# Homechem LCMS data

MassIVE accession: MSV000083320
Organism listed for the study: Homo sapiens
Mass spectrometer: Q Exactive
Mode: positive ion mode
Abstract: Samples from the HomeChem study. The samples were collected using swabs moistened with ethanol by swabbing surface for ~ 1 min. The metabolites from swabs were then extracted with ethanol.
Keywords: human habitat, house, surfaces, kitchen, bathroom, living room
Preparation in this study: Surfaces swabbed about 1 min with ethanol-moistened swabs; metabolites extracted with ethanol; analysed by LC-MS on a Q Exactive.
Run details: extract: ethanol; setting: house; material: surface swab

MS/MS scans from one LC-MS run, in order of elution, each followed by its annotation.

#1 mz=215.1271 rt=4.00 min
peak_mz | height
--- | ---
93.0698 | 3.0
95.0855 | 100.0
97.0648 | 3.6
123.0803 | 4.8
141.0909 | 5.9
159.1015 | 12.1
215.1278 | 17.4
C11H19O4+; most likely C11H18O4 as [M+H]+. No structure assigned.
Assigned peaks: m/z 95.0855 C7H11+; m/z 123.0803 C8H11O+ (C3H8O3 lost); m/z 141.0909 C8H13O2+ (C3H6O2 lost); m/z 159.1015 C8H15O3+ (C3H4O lost); m/z 215.1278 precursor

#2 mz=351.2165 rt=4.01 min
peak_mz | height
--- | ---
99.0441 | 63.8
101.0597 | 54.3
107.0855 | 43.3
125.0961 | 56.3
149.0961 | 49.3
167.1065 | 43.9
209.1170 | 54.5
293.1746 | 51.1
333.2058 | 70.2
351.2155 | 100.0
Composition C20H31O5+; not identified further.
Assigned peaks: m/z 99.0441 C5H7O2+; m/z 101.0597 C5H9O2+; m/z 107.0855 C8H11+; m/z 149.0961 C10H13O+; m/z 167.1065 C10H15O2+; m/z 209.1170 C12H17O3+; m/z 293.1746 C17H25O4+ (C3H6O lost); m/z 333.2058 C20H29O4+ (H2O lost); m/z 351.2155 precursor

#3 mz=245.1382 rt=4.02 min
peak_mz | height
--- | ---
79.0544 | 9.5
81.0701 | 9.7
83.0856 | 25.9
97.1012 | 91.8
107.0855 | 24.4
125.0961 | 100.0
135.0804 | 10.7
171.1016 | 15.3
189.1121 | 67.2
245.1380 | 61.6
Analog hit: Diethyl 2-methyl-3-oxosuccinate | CCOC(=O)C(=O)C(C)C(=O)OCC | [M+H]+ | delta +42.0470 | +C3H6. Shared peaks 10, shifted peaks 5. So [M+H]+ of C12H20O5. The link is tentative.
Assigned peaks: m/z 79.0544 C6H7+; m/z 81.0701 C6H9+; m/z 83.0856 C6H11+; m/z 97.1012 C7H13+; m/z 107.0855 C8H11+; m/z 171.1016 C9H15O3+ (C3H6O2 lost); m/z 189.1121 C9H17O4+ (C3H4O lost); m/z 245.1380 precursor

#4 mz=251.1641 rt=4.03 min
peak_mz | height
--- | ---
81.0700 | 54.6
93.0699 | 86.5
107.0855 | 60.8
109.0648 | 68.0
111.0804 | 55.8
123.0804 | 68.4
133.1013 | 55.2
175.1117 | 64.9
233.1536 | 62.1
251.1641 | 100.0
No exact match. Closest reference: Dihydroartemisinin, CC1CCC2C(C)C(O)OC3OC4(C)CCC1C32OO4 ([M+H-2H2O]+ 249.1485), shifted by +2.0157 (+H2). (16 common, 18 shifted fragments) Ion formula C15H23O3+. Treat the relationship as a lead only.
Assigned peaks: m/z 81.0700 C6H9+; m/z 93.0699 C7H9+; m/z 107.0855 C8H11+; m/z 109.0648 C7H9O+; m/z 111.0804 C7H11O+; m/z 123.0804 C8H11O+; m/z 133.1013 C10H13+; m/z 175.1117 C12H15O+ (C3H8O2 lost); m/z 233.1536 C15H21O2+ (H2O lost); m/z 251.1641 precursor

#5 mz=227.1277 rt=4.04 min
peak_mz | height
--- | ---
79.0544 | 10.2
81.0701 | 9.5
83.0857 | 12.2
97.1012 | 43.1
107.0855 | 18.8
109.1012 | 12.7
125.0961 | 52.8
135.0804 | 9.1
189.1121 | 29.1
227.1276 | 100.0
Composition C12H19O4+; not identified further.
Assigned peaks: m/z 79.0544 C6H7+; m/z 81.0701 C6H9+; m/z 83.0857 C6H11+; m/z 97.1012 C7H13+; m/z 107.0855 C8H11+; m/z 109.1012 C8H13+; m/z 189.1121 C9H17O4+ (C3H2 lost); m/z 227.1276 precursor

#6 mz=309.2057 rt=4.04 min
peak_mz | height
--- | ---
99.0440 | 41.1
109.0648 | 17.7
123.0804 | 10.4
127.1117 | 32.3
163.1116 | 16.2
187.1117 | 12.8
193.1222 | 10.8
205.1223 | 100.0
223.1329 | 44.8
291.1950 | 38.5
Composition C18H29O4+; not identified further.
Assigned peaks: m/z 99.0440 C5H7O2+; m/z 109.0648 C7H9O+; m/z 123.0804 C8H11O+; m/z 127.1117 C8H15O+; m/z 163.1116 C11H15O+; m/z 193.1222 C12H17O2+; m/z 205.1223 C13H17O2+; m/z 223.1329 C13H19O3+ (C5H10O lost); m/z 291.1950 C18H27O3+ (H2O lost)

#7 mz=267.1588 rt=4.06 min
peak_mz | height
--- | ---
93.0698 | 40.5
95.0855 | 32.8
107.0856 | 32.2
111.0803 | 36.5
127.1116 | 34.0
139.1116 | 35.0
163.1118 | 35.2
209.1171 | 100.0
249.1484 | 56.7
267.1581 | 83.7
Composition C15H23O4+; not identified further.
Assigned peaks: m/z 93.0698 C7H9+; m/z 95.0855 C7H11+; m/z 107.0856 C8H11+; m/z 111.0803 C7H11O+; m/z 127.1116 C8H15O+; m/z 139.1116 C9H15O+; m/z 163.1118 C11H15O+; m/z 209.1171 C12H17O3+ (C3H6O lost); m/z 249.1484 C15H21O3+ (H2O lost); m/z 267.1581 precursor

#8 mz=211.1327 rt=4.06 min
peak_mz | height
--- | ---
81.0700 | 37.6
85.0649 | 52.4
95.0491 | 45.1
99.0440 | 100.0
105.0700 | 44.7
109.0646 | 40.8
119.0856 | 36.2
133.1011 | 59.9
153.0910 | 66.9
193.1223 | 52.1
Composition C12H19O3+; not identified further.
Assigned peaks: m/z 81.0700 C6H9+; m/z 85.0649 C5H9O+; m/z 95.0491 C6H7O+; m/z 99.0440 C5H7O2+; m/z 105.0700 C8H9+; m/z 109.0646 C7H9O+; m/z 119.0856 C9H11+ (C3H8O3 lost); m/z 133.1011 C10H13+ (C2H6O3 lost); m/z 153.0910 C9H13O2+ (C3H6O lost); m/z 193.1223 C12H17O2+ (H2O lost)

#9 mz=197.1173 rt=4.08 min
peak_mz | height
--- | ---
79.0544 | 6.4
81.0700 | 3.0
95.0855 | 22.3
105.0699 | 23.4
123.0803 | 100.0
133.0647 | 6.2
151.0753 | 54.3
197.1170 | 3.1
Composition C11H17O3+; not identified further.
Assigned peaks: m/z 79.0544 C6H7+; m/z 95.0855 C7H11+; m/z 105.0699 C8H9+ (C3H8O3 lost); m/z 123.0803 C8H11O+ (C3H6O2 lost); m/z 133.0647 C9H9O+ (C2H8O2 lost); m/z 151.0753 C9H11O2+ (C2H6O lost); m/z 197.1170 precursor

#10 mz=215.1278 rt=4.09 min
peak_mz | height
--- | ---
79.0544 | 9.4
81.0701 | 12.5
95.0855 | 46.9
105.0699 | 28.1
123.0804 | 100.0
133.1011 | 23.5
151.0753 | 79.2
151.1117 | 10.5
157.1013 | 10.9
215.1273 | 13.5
Composition C11H19O4+; not identified further.
Assigned peaks: m/z 79.0544 C6H7+; m/z 81.0701 C6H9+; m/z 95.0855 C7H11+; m/z 105.0699 C8H9+; m/z 123.0804 C8H11O+ (C3H8O3 lost); m/z 133.1011 C10H13+ (CH6O4 lost); m/z 151.0753 C9H11O2+ (C2H8O2 lost); m/z 151.1117 C10H15O+ (CH2O2 + H2O lost); m/z 215.1273 precursor

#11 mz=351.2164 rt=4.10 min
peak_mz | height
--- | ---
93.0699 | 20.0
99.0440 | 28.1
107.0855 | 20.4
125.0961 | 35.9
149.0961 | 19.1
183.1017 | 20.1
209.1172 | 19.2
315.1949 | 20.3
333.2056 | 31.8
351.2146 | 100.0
Composition C20H31O5+; not identified further.
Assigned peaks: m/z 93.0699 C7H9+; m/z 99.0440 C5H7O2+; m/z 107.0855 C8H11+; m/z 149.0961 C10H13O+; m/z 183.1017 C10H15O3+; m/z 209.1172 C12H17O3+; m/z 315.1949 C20H27O3+ (2 H2O lost); m/z 333.2056 C20H29O4+ (H2O lost); m/z 351.2146 precursor

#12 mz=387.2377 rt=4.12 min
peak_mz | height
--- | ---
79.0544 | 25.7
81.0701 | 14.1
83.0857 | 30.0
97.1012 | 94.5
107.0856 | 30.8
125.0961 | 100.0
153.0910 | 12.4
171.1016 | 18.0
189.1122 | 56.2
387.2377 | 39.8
Composition C20H35O7+; not identified further.
Assigned peaks: m/z 79.0544 C6H7+; m/z 81.0701 C6H9+; m/z 83.0857 C6H11+; m/z 97.1012 C7H13+; m/z 107.0856 C8H11+; m/z 153.0910 C9H13O2+; m/z 171.1016 C9H15O3+; m/z 189.1122 C9H17O4+; m/z 387.2377 precursor

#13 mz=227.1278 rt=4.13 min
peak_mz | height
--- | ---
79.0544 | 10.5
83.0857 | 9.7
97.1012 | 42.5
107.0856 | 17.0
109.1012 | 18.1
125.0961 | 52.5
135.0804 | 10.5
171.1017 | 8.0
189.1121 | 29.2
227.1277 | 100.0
Composition C12H19O4+; not identified further. May be an in-source fragment.
Assigned peaks: m/z 79.0544 C6H7+; m/z 83.0857 C6H11+; m/z 97.1012 C7H13+; m/z 107.0856 C8H11+; m/z 109.1012 C8H13+; m/z 171.1017 C9H15O3+ (C3H4O lost); m/z 189.1121 C9H17O4+ (C3H2 lost); m/z 227.1277 precursor

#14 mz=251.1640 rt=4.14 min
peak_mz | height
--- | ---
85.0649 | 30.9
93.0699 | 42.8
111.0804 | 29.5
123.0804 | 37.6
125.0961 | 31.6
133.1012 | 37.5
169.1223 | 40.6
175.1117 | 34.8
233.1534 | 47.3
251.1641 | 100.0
Composition C15H23O3+; not identified further.
Assigned peaks: m/z 85.0649 C5H9O+; m/z 93.0699 C7H9+; m/z 111.0804 C7H11O+; m/z 123.0804 C8H11O+; m/z 133.1012 C10H13+; m/z 169.1223 C10H17O2+ (C5H6O lost); m/z 175.1117 C12H15O+ (C3H8O2 lost); m/z 233.1534 C15H21O2+ (H2O lost); m/z 251.1641 precursor

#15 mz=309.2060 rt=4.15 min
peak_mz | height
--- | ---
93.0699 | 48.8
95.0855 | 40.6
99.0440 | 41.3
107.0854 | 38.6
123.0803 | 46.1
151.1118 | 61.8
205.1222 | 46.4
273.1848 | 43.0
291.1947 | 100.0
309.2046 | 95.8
Composition C18H29O4+; not identified further.
Assigned peaks: m/z 93.0699 C7H9+; m/z 95.0855 C7H11+; m/z 99.0440 C5H7O2+; m/z 107.0854 C8H11+; m/z 123.0803 C8H11O+; m/z 151.1118 C10H15O+; m/z 205.1222 C13H17O2+; m/z 273.1848 C18H25O2+ (2 H2O lost); m/z 291.1947 C18H27O3+ (H2O lost); m/z 309.2046 precursor

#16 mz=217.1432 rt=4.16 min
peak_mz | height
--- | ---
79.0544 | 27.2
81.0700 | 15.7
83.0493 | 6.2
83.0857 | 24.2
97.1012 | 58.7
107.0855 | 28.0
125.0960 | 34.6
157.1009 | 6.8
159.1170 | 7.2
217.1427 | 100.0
Composition C11H21O4+; not identified further. May be an in-source fragment.
Assigned peaks: m/z 79.0544 C6H7+; m/z 81.0700 C6H9+; m/z 83.0493 C5H7O+; m/z 83.0857 C6H11+; m/z 97.1012 C7H13+; m/z 107.0855 C8H11+; m/z 217.1427 precursor

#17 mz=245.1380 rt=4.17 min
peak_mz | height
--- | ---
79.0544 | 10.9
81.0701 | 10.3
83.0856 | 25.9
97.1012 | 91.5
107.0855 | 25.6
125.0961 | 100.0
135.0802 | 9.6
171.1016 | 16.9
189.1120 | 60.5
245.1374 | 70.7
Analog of Diethyl 2-methyl-3-oxosuccinate (CCOC(=O)C(=O)C(C)C(=O)OCC); mass difference +42.0470, +C3H6. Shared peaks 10, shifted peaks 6. That gives C12H20O5 ([M+H]+). The formula is firmer than the structure.
Assigned peaks: m/z 79.0544 C6H7+; m/z 81.0701 C6H9+; m/z 83.0856 C6H11+; m/z 97.1012 C7H13+; m/z 107.0855 C8H11+; m/z 171.1016 C9H15O3+ (C3H6O2 lost); m/z 189.1120 C9H17O4+ (C3H4O lost); m/z 245.1374 precursor

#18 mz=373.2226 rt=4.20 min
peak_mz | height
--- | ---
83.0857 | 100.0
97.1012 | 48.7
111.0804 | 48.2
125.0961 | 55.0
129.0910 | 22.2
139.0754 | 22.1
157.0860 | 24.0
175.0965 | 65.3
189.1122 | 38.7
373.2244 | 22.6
Best ion formula, uncertain: C19H33O7+. This ion alone may not settle the call.
Assigned peaks: m/z 83.0857 C6H11+; m/z 97.1012 C7H13+; m/z 111.0804 C7H11O+; m/z 129.0910 C7H13O2+; m/z 139.0754 C8H11O2+; m/z 157.0860 C8H13O3+; m/z 175.0965 C8H15O4+; m/z 189.1122 C9H17O4+; m/z 373.2244 precursor

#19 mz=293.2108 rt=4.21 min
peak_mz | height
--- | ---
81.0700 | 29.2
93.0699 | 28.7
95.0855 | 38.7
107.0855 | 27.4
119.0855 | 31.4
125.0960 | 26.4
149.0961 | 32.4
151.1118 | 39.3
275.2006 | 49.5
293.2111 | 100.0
Composition C18H29O3+; not identified further. Class: Fatty Acyls.
Assigned peaks: m/z 81.0700 C6H9+; m/z 93.0699 C7H9+; m/z 95.0855 C7H11+; m/z 107.0855 C8H11+; m/z 119.0855 C9H11+; m/z 149.0961 C10H13O+; m/z 151.1118 C10H15O+; m/z 275.2006 C18H27O2+ (H2O lost); m/z 293.2111 precursor

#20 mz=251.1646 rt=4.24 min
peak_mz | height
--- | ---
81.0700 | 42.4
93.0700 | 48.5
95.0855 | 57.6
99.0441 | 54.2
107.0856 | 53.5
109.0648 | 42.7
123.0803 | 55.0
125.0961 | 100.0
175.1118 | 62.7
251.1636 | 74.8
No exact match. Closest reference: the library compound, CC1=C(CO)C2(C)CCCC(C)(C)C2C(=O)C1 ([M+H]+ 237.1849), shifted by +13.9793 (+O -H2). (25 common, 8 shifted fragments) Formula C15H22O3, [M+H]+. Treat the relationship as a lead only.
Assigned peaks: m/z 81.0700 C6H9+; m/z 93.0700 C7H9+; m/z 95.0855 C7H11+; m/z 107.0856 C8H11+; m/z 109.0648 C7H9O+; m/z 123.0803 C8H11O+; m/z 175.1118 C12H15O+ (C3H8O2 lost); m/z 251.1636 precursor
